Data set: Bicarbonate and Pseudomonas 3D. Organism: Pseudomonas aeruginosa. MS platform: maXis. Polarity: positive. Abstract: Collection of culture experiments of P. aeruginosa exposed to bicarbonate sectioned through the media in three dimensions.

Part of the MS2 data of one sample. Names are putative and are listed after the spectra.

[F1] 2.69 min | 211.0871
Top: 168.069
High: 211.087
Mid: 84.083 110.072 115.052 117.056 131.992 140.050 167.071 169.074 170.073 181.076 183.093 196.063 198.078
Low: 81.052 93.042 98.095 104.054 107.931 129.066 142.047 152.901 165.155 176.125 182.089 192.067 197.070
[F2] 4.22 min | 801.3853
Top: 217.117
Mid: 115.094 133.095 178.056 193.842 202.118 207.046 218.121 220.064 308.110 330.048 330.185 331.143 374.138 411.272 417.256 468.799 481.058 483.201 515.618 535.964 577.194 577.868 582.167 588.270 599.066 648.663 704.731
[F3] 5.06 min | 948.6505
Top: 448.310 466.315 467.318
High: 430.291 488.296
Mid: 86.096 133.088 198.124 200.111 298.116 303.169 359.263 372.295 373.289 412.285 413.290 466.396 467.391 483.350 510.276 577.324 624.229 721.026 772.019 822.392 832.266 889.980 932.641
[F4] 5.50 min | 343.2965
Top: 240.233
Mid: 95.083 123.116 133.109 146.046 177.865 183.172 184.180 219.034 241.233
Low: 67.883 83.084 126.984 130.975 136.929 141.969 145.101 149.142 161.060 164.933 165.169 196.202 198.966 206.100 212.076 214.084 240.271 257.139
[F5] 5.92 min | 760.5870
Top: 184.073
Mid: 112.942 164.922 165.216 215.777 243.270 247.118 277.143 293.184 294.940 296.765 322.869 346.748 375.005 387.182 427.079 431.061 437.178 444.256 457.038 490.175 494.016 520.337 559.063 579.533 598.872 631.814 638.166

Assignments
F1 (211.0871): Likely formula C13H10N2O ([M+H]+, ion C13H11N2O+). (p = 0.90).
Peaks: 140.050 C10H6N+ (C3H5NO lost); 168.069 C11H8N2+•; 181.076 C12H9N2+ (CH2O lost); 196.063 C12H8N2O+•; 197.070 C12H9N2O+ (CH2 lost); 211.087 C13H11N2O+ precursor
Ranked candidates: Pyocyanin, C[n+]1c2ccccc2nc2c([O-])cccc21 as [M+H]+ (0.24); C[n+]1c2ccccc2nc2cc(O)ccc21 as [M]+ (0.05); 2-Methoxyphenazine, COc1ccc2nc3ccccc3nc2c1 as [M+H]+ (0.04); something else (0.67)
F2 (801.3853): No confident match or formula.
F3 (948.6505): Ion formula C52H90N3O12+; adduct and structure open. Another ion of the same compound would help confirm this.
Peaks: 86.096 C5H12N+; 198.124 C9H16N3O2+; 303.169 C17H23N2O3+; 359.263 C26H33N+•; 373.289 C28H37+; 412.285 C26H38NO3+; 413.290 C23H41O6+; 430.291 C21H40N3O6+; 466.396 C27H52N3O3+; 467.391 C32H51O2+; 483.350 C24H51O9+
F4 (343.2965): Ion formula C19H39N2O3+; adduct and structure open. Class: Carboxylic acids and derivatives.
Peaks: 123.116 C9H15+; 240.233 C15H30NO+
F5 (760.5870): PC 34:1, C42H82NO8P, [M+H]+; phosphatidylcholine by its class-specific fragments. Sum composition; the individual chains are not resolved.
Peaks: 184.073 C5H15NO4P+; 277.143 C16H21O4+; 520.337 C26H51NO7P+; 579.533 C37H71O4+
